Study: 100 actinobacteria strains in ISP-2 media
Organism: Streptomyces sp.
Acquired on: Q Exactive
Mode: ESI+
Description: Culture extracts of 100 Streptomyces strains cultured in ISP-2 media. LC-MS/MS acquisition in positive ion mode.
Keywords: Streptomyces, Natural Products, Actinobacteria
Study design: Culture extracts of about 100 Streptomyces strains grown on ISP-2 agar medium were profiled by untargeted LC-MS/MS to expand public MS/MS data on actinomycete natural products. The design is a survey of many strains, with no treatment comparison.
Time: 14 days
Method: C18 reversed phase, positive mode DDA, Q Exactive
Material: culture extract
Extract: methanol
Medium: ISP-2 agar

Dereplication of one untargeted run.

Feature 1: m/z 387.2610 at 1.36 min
1) 129.1021,46 C6H13N2O+
2) 171.1491,955 C9H19N2O+
3) 172.1524,51
4) 175.1188,38
5) 187.1076,210 C8H15N2O3+
6) 189.1232,868 C8H17N2O3+
7) 190.1267,47
8) 199.1439,1000 C10H19N2O2+
9) 200.1474,55
10) 229.1545,52 C11H21N2O3+
11) 239.1500,71 C11H19N4O2+
12) 253.1908,46 C14H25N2O2+
13) 256.1766,33
14) 274.1872,270
15) 288.2037,68
16) 298.2124,56 C15H28N3O3+ (C3H7NO2 lost)
Assignment: C18H35N4O5+; most likely C18H34N4O5 as [M+H]+. No structure assigned. Likely class: Polypeptides.

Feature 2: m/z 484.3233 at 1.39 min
1) 110.0713,18 C5H8N3+
2) 116.0706,14 C5H10NO2+
3) 136.0756,11
4) 138.0661,11
5) 185.1033,13
6) 197.1287,17 C10H17N2O2+
7) 229.1547,203 C11H21N2O3+
8) 239.1137,12
9) 239.1502,333 C11H19N4O2+
10) 240.1538,16
11) 256.1767,234 C11H22N5O2+
12) 257.1800,12
13) 272.1353,15 C10H18N5O4+
14) 368.2296,11
15) 371.2046,25 C15H27N6O5+
16) 371.2399,81 C16H31N6O4+
17) 456.2928,56 C20H38N7O5+ (C2H4 lost)
18) 484.3240,1000 precursor
Assignment: C22H42N7O5+; most likely C22H41N7O5 as [M+H]+. No structure assigned. Likely class: Polypeptides.

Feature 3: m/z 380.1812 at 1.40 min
1) 120.0807,951 C8H10N+
2) 121.0840,44
3) 129.1021,40 C6H13N2O+
4) 136.0758,37
5) 207.1129,35
6) 219.1491,1000 C13H19N2O+
7) 220.1526,76
8) 247.1440,163 C14H19N2O2+
9) 281.1129,221 C13H17N2O5+ (C5H9NO lost)
Assignment: C18H26N3O6+; most likely C18H25N3O6 as [M+H]+. No structure assigned. Likely class: Polypeptides.
Possible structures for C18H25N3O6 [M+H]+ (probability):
  0.19 Phe-Val-Asp, CC(C)C(NC(=O)C(N)Cc1ccccc1)C(=O)NC(CC(=O)O)C(=O)O
  0.03 Val-Phe-Asp, CC(C)C(N)C(=O)NC(Cc1ccccc1)C(=O)NC(CC(=O)O)C(=O)O
  0.78 none of these

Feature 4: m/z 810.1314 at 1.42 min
1) 136.0617,129 C5H6N5+ protonated adenine
2) 159.0586,58 C6H11N2OS+
3) 201.0691,134
4) 303.1372,1000
5) 304.1407,64
6) 428.0365,157
Assignment: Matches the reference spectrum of Acetyl-CoA. Formula C23H38N7O17P3S, ion [M+H]+, structure CC(=O)SCCNC(=O)CCNC(=O)C(O)C(C)(C)COP(=O)(O)OP(=O)(O)OCC1OC(n2cnc3c(N)ncnc32)C(O)C1OP(=O)(O)O. Belongs to Lipids and lipid-like molecules > Fatty Acyls.

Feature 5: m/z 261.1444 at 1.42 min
1) 100.0392,62 C4H6NO2+
2) 102.0913,245 C5H12NO+
3) 119.1178,42 C5H15N2O+
4) 129.1021,38
5) 132.1018,108 C6H14NO2+
6) 136.0756,87 C8H10NO+
7) 144.1018,229 C7H14NO2+
8) 154.0862,69 C8H12NO2+
9) 161.1284,77 C7H17N2O2+
10) 165.1022,96 C9H13N2O+ (C2H8O4 lost)
11) 197.1283,37
12) 201.1232,1000 C9H17N2O3+ (C2H4O2 lost)
13) 202.1267,36
14) 219.1339,265 C9H19N2O4+ (C2H2O lost)
15) 243.1338,540 C11H19N2O4+ (H2O lost)
16) 244.1179,34
17) 261.1443,93 precursor
Assignment: Composition C11H21N2O5+; not identified further. Likely class: Fatty Acyls. Possibly formed in the source.

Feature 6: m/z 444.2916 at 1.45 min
1) 148.0603,45 C5H10NO4+
2) 157.1085,50 C6H13N4O+
3) 173.0920,33 C7H13N2O3+
4) 185.1648,107 C10H21N2O+
5) 197.1032,43 C8H13N4O2+
6) 199.1804,243 C11H23N2O+
7) 213.1597,79 C11H21N2O2+
8) 217.1183,60 C9H17N2O4+
9) 219.0975,139 C8H15N2O5+
10) 227.1754,108 C12H23N2O2+
11) 231.0975,704 C9H15N2O5+
12) 232.1012,180
13) 232.1290,47 C9H18N3O4+
14) 245.1132,63 C10H17N2O5+
15) 314.1823,33 C13H24N5O4+
16) 331.2087,150 C13H27N6O4+
17) 427.2662,146 C19H35N6O5+ (NH3 lost)
18) 444.2928,1000 precursor
Assignment: C19H38N7O5+; most likely C19H37N7O5 as [M+H]+. No structure assigned.

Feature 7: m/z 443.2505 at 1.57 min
1) 129.1021,89 C6H13N2O+
2) 167.0815,45 C8H11N2O2+
3) 185.1647,110 C10H21N2O+
4) 195.0763,57 C9H11N2O3+
5) 213.1596,43 C11H21N2O2+
6) 229.1546,83 C11H21N2O3+
7) 231.0974,1000 C9H15N2O5+
8) 232.1011,41
9) 259.0745,60
Assignment: C20H35N4O7+; most likely C20H34N4O7 as [M+H]+. No structure assigned.

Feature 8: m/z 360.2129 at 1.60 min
1) 129.1021,229 C6H13N2O+
2) 143.1178,41 C7H15N2O+
3) 147.1127,33
4) 171.1127,41 C8H15N2O2+
5) 189.1232,44 C8H17N2O3+
6) 199.1804,1000 C11H23N2O+
7) 200.1838,69
8) 227.1753,198 C12H23N2O2+
9) 243.1337,44 C11H19N2O4+
10) 247.1287,163 C10H19N2O5+
11) 260.1967,38
Assignment: C16H30N3O6+; most likely C16H29N3O6 as [M+H]+. No structure assigned.

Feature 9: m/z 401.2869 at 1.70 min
1) 136.0756,123 C8H10NO+
2) 140.0816,29 C6H10N3O+
3) 157.1084,89 C6H13N4O+
4) 182.0811,47 C9H12NO3+
5) 183.1491,51 C10H19N2O+
6) 187.1440,153 C9H19N2O2+
7) 188.1475,33
8) 193.0970,162 C10H13N2O2+
9) 215.1390,146 C10H19N2O3+
10) 225.1709,98 C11H21N4O+
11) 229.1546,241 C11H21N2O3+
12) 237.1345,44
13) 242.1974,40 C11H24N5O+
14) 270.1924,70 C12H24N5O2+
15) 271.1764,48 C12H23N4O3+
16) 288.2028,145 C12H26N5O3+
17) 384.2604,126 C18H34N5O4+ (NH3 lost)
18) 401.2870,1000 precursor
Assignment: Composition C18H37N6O4+; not identified further. Likely class: Polypeptides.

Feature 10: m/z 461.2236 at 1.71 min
1) 129.1021,348 C6H13N2O+
2) 132.1018,76 C6H14NO2+
3) 148.0603,164 C5H10NO4+
4) 173.1284,154 C8H17N2O2+
5) 187.1076,113 C8H15N2O3+
6) 187.1439,80 C9H19N2O2+
7) 197.1284,161 C10H17N2O2+
8) 201.1232,1000 C9H17N2O3+
9) 215.1026,107 C9H15N2O4+
10) 215.1390,148 C10H19N2O3+
11) 226.1185,114 C10H16N3O3+
12) 229.1183,858 C10H17N2O4+
13) 233.1131,388 C9H17N2O5+
14) 244.1289,134 C10H18N3O4+
15) 247.1287,490 C10H19N2O5+
16) 260.1969,76 C12H26N3O3+
17) 296.1967,90 C15H26N3O3+
18) 330.1295,86 C13H20N3O7+
Assignment: C19H33N4O9+; most likely C19H32N4O9 as [M+H]+. No structure assigned.

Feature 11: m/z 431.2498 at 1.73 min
1) 129.1021,50 C6H13N2O+
2) 143.1178,44 C7H15N2O+
3) 148.0603,56 C5H10NO4+
4) 171.1127,66 C8H15N2O2+
5) 185.1283,63 C9H17N2O2+
6) 185.1647,111 C10H21N2O+
7) 187.0712,61 C7H11N2O4+
8) 199.1803,1000 C11H23N2O+
9) 200.1839,56
10) 205.0818,212 C7H13N2O5+
11) 213.1595,122 C11H21N2O2+
12) 215.1389,45 C10H19N2O3+
13) 219.1337,74 C9H19N2O4+
14) 223.1076,209 C11H15N2O3+
15) 227.1752,298 C12H23N2O2+
16) 229.1545,227 C11H21N2O3+
17) 230.1581,81
18) 243.1337,65 C11H19N2O4+
Assignment: C19H35N4O7+; most likely C19H34N4O7 as [M+H]+. No structure assigned.

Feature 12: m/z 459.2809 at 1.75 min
1) 129.1021,407 C6H13N2O+
2) 148.0603,317 C5H10NO4+
3) 171.1127,101 C8H15N2O2+
4) 171.1490,62 C9H19N2O+
5) 185.1647,761 C10H21N2O+
6) 199.1438,134 C10H19N2O2+
7) 201.1232,64 C9H17N2O3+
8) 209.1396,80 C10H17N4O+
9) 213.1596,834 C11H21N2O2+
10) 214.1630,60
11) 229.1546,818 C11H21N2O3+
12) 230.1582,79
13) 237.1344,96
14) 246.1811,70 C11H24N3O3+
15) 247.1286,1000 C10H19N2O5+
16) 260.1604,64 C11H22N3O4+
17) 312.2279,68 C16H30N3O3+
18) 345.2243,118
Assignment: C21H39N4O7+; most likely C21H38N4O7 as [M+H]+. No structure assigned.

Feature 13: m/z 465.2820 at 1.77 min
1) 110.0712,177 C5H8N3+
2) 120.0807,97 C8H10N+
3) 138.0662,50 C6H8N3O+
4) 178.1339,59 C10H16N3+
5) 201.0868,81 C8H13N2O4+
6) 215.1390,469 C10H19N2O3+
7) 219.1491,130 C13H19N2O+
8) 223.1553,1000
9) 224.1592,43
10) 237.1344,45 C11H17N4O2+
11) 247.1439,57 C14H19N2O2+
12) 251.1501,825 C12H19N4O2+
13) 252.1537,44
14) 285.1230,561
15) 286.1269,49
16) 303.1338,713 C16H19N2O4+
17) 304.1373,76
18) 447.1759,168
Assignment: C22H37N6O5+; most likely C22H36N6O5 as [M+H]+. No structure assigned.

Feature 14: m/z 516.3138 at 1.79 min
1) 110.0712,26 C5H8N3+
2) 129.1021,22 C6H13N2O+
3) 136.0756,33 C8H10NO+
4) 157.1084,37 C6H13N4O+
5) 169.1334,22 C9H17N2O+
6) 187.1076,46 C8H15N2O3+
7) 197.1283,30 C10H17N2O2+
8) 199.1438,26 C10H19N2O2+
9) 211.1551,51 C10H19N4O+
10) 229.1546,32 C11H21N2O3+
11) 239.1501,25
12) 253.1657,26
13) 270.1808,39 C13H24N3O3+
14) 385.2193,35 C16H29N6O5+
15) 386.2032,51 C16H28N5O6+
16) 403.2297,182 C16H31N6O6+
17) 499.2871,107 C22H39N6O7+ (NH3 lost)
18) 516.3137,1000 precursor
Assignment: C22H42N7O7+; most likely C22H41N7O7 as [M+H]+. No structure assigned.

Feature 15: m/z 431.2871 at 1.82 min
1) 129.1021,287 C6H13N2O+
2) 143.1178,155 C7H15N2O+
3) 171.1127,161 C8H15N2O2+
4) 171.1491,822 C9H19N2O+
5) 185.1648,250 C10H21N2O+
6) 187.1077,313 C8H15N2O3+
7) 189.1232,164 C8H17N2O3+
8) 199.1440,1000 C10H19N2O2+
9) 199.1804,426 C11H23N2O+
10) 201.1232,215 C9H17N2O3+
11) 203.1389,171 C9H19N2O3+
12) 213.1597,294 C11H21N2O2+
13) 215.1390,509 C10H19N2O3+
14) 228.1342,224 C10H18N3O3+
15) 229.1183,270 C10H17N2O4+
16) 229.1546,230 C11H21N2O3+
17) 233.1495,601 C10H21N2O4+
18) 243.1339,280 C11H19N2O4+
Assignment: C20H39N4O6+; most likely C20H38N4O6 as [M+H]+. No structure assigned.

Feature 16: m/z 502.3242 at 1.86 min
1) 129.1021,109 C6H13N2O+
2) 136.0756,147 C8H10NO+
3) 147.0763,96 C5H11N2O3+
4) 168.1018,90 C9H14NO2+
5) 185.1283,193 C9H17N2O2+
6) 200.0915,153 C9H14NO4+
7) 201.1232,92 C9H17N2O3+
8) 215.1390,61 C10H19N2O3+
9) 243.1338,77 C11H19N2O4+
10) 260.1604,99 C11H22N3O4+
11) 267.1337,244 C13H19N2O4+
12) 285.1443,666 C13H21N2O5+
13) 286.1480,54
14) 303.2388,347 C14H31N4O3+
15) 318.2021,253 C14H28N3O5+
16) 384.2127,231 C18H30N3O6+
17) 385.2441,71 C18H33N4O5+
18) 502.3236,1000 precursor
Assignment: C23H44N5O7+; most likely C23H43N5O7 as [M+H]+. No structure assigned.

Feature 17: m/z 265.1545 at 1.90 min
1) 120.0807,398 C8H10N+
2) 143.0854,74 C11H11+
3) 146.0599,61 C9H8NO+
4) 162.0912,224 C10H12NO+
5) 164.0705,40
6) 166.0861,1000 C9H12NO2+ (C5H9NO lost)
7) 167.0894,57
8) 190.0860,58 C11H12NO2+ (C3H9NO lost)
9) 192.0652,139 C10H10NO3+ (C4H11N lost)
10) 202.1224,93 C13H16NO+ (CH5NO2 lost)
11) 206.1173,35
12) 208.0966,188 C11H14NO3+ (C3H7N lost)
13) 230.1173,38
14) 248.1279,290 C14H18NO3+ (NH3 lost)
15) 265.1544,271 precursor
Assignment: Composition C14H21N2O3+; not identified further.

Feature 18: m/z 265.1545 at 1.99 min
1) 120.0806,393 C8H10N+
2) 143.0854,76 C11H11+
3) 146.0599,63 C9H8NO+
4) 162.0912,217 C10H12NO+
5) 164.0704,42 C9H10NO2+
6) 166.0861,1000 C9H12NO2+ (C5H9NO lost)
7) 167.0894,47
8) 190.0860,56 C11H12NO2+ (C3H9NO lost)
9) 192.0652,132 C10H10NO3+ (C4H11N lost)
10) 202.1223,93 C13H16NO+ (CH5NO2 lost)
11) 206.1173,33
12) 208.0966,186 C11H14NO3+ (C3H7N lost)
13) 230.1173,41 C14H16NO2+ (H2O + NH3 lost)
14) 248.1278,299 C14H18NO3+ (NH3 lost)
15) 265.1544,291 precursor
Assignment: Composition C14H21N2O3+; not identified further.

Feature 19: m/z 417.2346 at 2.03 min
1) 132.1018,112 C6H14NO2+
2) 141.0657,123 C6H9N2O2+
3) 143.1179,93 C7H15N2O+
4) 157.1335,467 C8H17N2O+
5) 159.0764,318 C6H11N2O3+
6) 171.1127,73 C8H15N2O2+
7) 185.1284,515 C9H17N2O2+
8) 187.0712,1000 C7H11N2O4+
9) 201.1232,145 C9H17N2O3+
10) 215.1390,239 C10H19N2O3+
11) 229.1183,96 C10H17N2O4+
12) 229.1546,45 C11H21N2O3+
13) 231.1702,620 C11H23N2O3+
14) 233.1495,380 C10H21N2O4+
15) 241.1183,51 C11H17N2O4+
16) 258.1446,62 C11H20N3O4+
17) 286.1395,161 C12H20N3O5+
18) 389.2657,54
Assignment: C18H33N4O7+; most likely C18H32N4O7 as [M+H]+. No structure assigned.

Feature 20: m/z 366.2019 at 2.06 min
1) 136.0756,98 C8H10NO+
2) 157.1335,1000 C8H17N2O+
3) 158.1367,43
4) 165.0545,100 C9H9O3+
5) 182.0810,223 C9H12NO3+
6) 185.1283,219 C9H17N2O2+
7) 295.1649,42 C15H23N2O4+ (C3H5NO lost)
Assignment: C18H28N3O5+; most likely C18H27N3O5 as [M+H]+. No structure assigned. Likely class: Polypeptides.
Possible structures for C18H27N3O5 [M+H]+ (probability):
  0.07 Ile-Ala-Tyr, CCC(C)C(N)C(=O)NC(C)C(=O)NC(Cc1ccc(O)cc1)C(=O)O
  0.06 Leu-Ala-Tyr, CC(C)CC(N)C(=O)NC(C)C(=O)NC(Cc1ccc(O)cc1)C(=O)O
  0.87 none of these

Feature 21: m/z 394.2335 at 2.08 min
1) 120.0807,618 C8H10N+
2) 182.0811,74 C9H12NO3+
3) 185.1647,1000 C10H21N2O+
4) 186.1680,43
5) 213.1595,230 C11H21N2O2+
6) 233.1646,779 C14H21N2O+
7) 234.1681,64
8) 247.1286,99 C10H19N2O5+
9) 261.1595,91 C15H21N2O2+
10) 281.1493,43 C14H21N2O4+
Assignment: C20H32N3O5+; most likely C20H31N3O5 as [M+H]+. No structure assigned. Likely class: Polypeptides.

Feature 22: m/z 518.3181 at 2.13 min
1) 100.0756,143 C5H10NO+
2) 120.0806,56 C8H10N+
3) 129.1021,77 C6H13N2O+
4) 154.0861,67 C8H12NO2+
5) 159.0763,109 C6H11N2O3+
6) 182.0811,107 C9H12NO3+
7) 185.1283,60 C9H17N2O2+
8) 187.1075,212 C8H15N2O3+
9) 200.0915,1000 C9H14NO4+
10) 201.1231,504 C9H17N2O3+
11) 215.1390,60 C10H19N2O3+
12) 229.1181,60 C10H17N2O4+
13) 288.1187,197 C11H18N3O6+
14) 298.1396,69 C13H20N3O5+
15) 301.1391,93 C13H21N2O6+
16) 319.2337,531 C14H31N4O4+
17) 400.2075,106 C18H30N3O7+
18) 518.3167,723 precursor
Assignment: C23H44N5O8+; most likely C23H43N5O8 as [M+H]+. No structure assigned.
Possible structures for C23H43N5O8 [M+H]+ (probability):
  0.09 NCCCCCN(O)C(=O)CCC(=O)NCCCCCN(O)C(=O)CCC(=O)NCCCCC(=O)O (in silico)
  0.08 CC(C)C(NC(=O)CCC(=O)N(O)CCCCCNC(=O)CCC(=O)N(O)CCCCCN)C(=O)O (in silico)
  0.83 none of these

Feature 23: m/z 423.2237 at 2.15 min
1) 120.0807,1000 C8H10N+
2) 121.0840,59
3) 129.1021,101 C6H13N2O+
4) 132.1018,46 C6H14NO2+
5) 159.1127,92 C7H15N2O2+
6) 166.0862,71 C9H12NO2+
7) 169.0970,51 C8H13N2O2+
8) 187.1076,89 C8H15N2O3+
9) 207.1126,142 C11H15N2O2+
10) 215.1389,94 C10H19N2O3+
11) 226.1548,97 C11H20N3O2+
12) 233.1647,86 C14H21N2O+
13) 234.1681,48
14) 235.1075,150 C12H15N2O3+
15) 237.1232,504 C12H17N2O3+
16) 245.1130,153 C10H17N2O5+
17) 316.1653,57 C17H22N3O3+
18) 324.1551,41 C15H22N3O5+ (C5H9NO lost)
Assignment: C20H31N4O6+; most likely C20H30N4O6 as [M+H]+. No structure assigned. Likely class: Polypeptides.
Possible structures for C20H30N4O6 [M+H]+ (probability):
  0.19 CC(NC(=O)C(Cc1ccccc1)NC(=O)C(CO)NC(=O)C(N)C(C)C)C(=O)O (in silico)
  0.81 none of these

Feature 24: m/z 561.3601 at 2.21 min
1) 102.0912,41 C5H12NO+
2) 144.1017,36 C7H14NO2+ from *CCCCCN(O)C(C)=O
3) 165.1020,55 C9H13N2O+
4) 183.1125,60 C9H15N2O2+
5) 201.1230,744 C9H17N2O3+
6) 202.1265,36
7) 243.1336,1000 C11H19N2O4+ from *C(=O)CCC(=O)NCCCCCN(O)C(C)=O
8) 244.1371,59
9) 319.2335,521 C14H31N4O4+ from *N(O)CCCCCNC(=O)CCC(=O)N(O)CCCCCN
10) 320.2369,42
11) 361.2440,80 C16H33N4O5+
12) 401.2390,114 C18H33N4O6+
13) 443.2495,114 C20H35N4O7+
14) 561.3601,607 precursor
Assignment: [M+H]+, C25H48N6O8, CC(=O)N(O)CCCCCNC(=O)CCC(=O)N(O)CCCCCNC(=O)CCC(=O)N(O)CCCCCN, deferoxamine [level 2]. Compound class: Carboxylic acids and derivatives.

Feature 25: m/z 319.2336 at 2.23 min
1) 100.0392,68 C4H6NO2+
2) 102.0912,131 C5H12NO+
3) 119.1178,119 C5H15N2O+
4) 154.0861,77 C8H12NO2+
5) 165.1021,70 C9H13N2O+
6) 201.1231,1000 C9H17N2O3+
7) 202.1266,36
8) 319.2337,397 precursor
Assignment: C14H31N4O4+; most likely C14H30N4O4 as [M+H]+. No structure assigned.
Possible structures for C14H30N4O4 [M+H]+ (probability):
  0.17 NCCCCCN(O)C(=O)CCC(=O)NCCCCCNO (in silico)
  0.04 NCCCCCN(O)C(=O)CCC(=O)N(O)CCCCCN (in silico)
  0.79 none of these

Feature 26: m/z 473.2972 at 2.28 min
1) 129.1021,34
2) 147.0763,34
3) 148.0603,253 C5H10NO4+
4) 185.1647,585 C10H21N2O+
5) 186.1681,32
6) 213.1595,800 C11H21N2O2+
7) 214.1631,56
8) 217.1181,31
9) 242.1496,37
10) 243.1338,34
11) 260.1603,39
12) 261.1443,1000 C11H21N2O5+
13) 262.1478,66
14) 302.1497,42
15) 326.2436,40 C17H32N3O3+
Assignment: C22H41N4O7+; most likely C22H40N4O7 as [M+H]+. No structure assigned.

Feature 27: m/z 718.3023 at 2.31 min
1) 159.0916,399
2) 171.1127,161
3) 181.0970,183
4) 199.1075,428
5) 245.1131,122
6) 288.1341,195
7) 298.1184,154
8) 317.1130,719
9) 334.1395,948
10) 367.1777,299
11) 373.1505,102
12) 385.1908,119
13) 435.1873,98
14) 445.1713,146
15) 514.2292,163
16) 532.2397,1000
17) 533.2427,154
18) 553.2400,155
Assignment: No confident match or formula.

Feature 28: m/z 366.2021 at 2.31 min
1) 111.0916,33
2) 120.0807,150 C8H10N+
3) 128.1069,395 C7H14NO+
4) 138.0912,58 C8H12NO+
5) 155.1178,75 C8H15N2O+
6) 166.0862,292 C9H12NO2+
7) 173.1283,1000 C8H17N2O2+
8) 174.1316,43
9) 183.1126,50 C9H15N2O2+
10) 201.1231,648 C9H17N2O3+
11) 202.1266,32
12) 221.1283,34
13) 249.1232,82 C13H17N2O3+
14) 267.1337,557 C13H19N2O4+ (C5H9NO lost)
15) 268.1372,36
16) 277.1181,70 C14H17N2O4+ (C4H11NO lost)
17) 348.1914,41 C18H26N3O4+ (H2O lost)
Assignment: C18H28N3O5+; most likely C18H27N3O5 as [M+H]+. No structure assigned. Likely class: Polypeptides.
Possible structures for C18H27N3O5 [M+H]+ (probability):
  0.44 Val-Thr-Phe, CC(C)C(N)C(=O)NC(C(=O)NC(Cc1ccccc1)C(=O)O)C(C)O
  0.56 none of these

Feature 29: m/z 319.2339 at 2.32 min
1) 100.0392,65 C4H6NO2+
2) 102.0913,115 C5H12NO+
3) 119.1178,113 C5H15N2O+
4) 120.0807,32
5) 154.0861,78 C8H12NO2+
6) 165.1022,70 C9H13N2O+
7) 201.1232,1000 C9H17N2O3+
8) 202.1267,36
9) 319.2338,411 precursor
Assignment: C14H31N4O4+; most likely C14H30N4O4 as [M+H]+. No structure assigned.
Possible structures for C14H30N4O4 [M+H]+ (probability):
  0.15 NCCCCCN(O)C(=O)CCC(=O)NCCCCCNO (in silico)
  0.06 NCCCCCN(O)C(=O)CCC(=O)N(O)CCCCCN (in silico)
  0.79 none of these
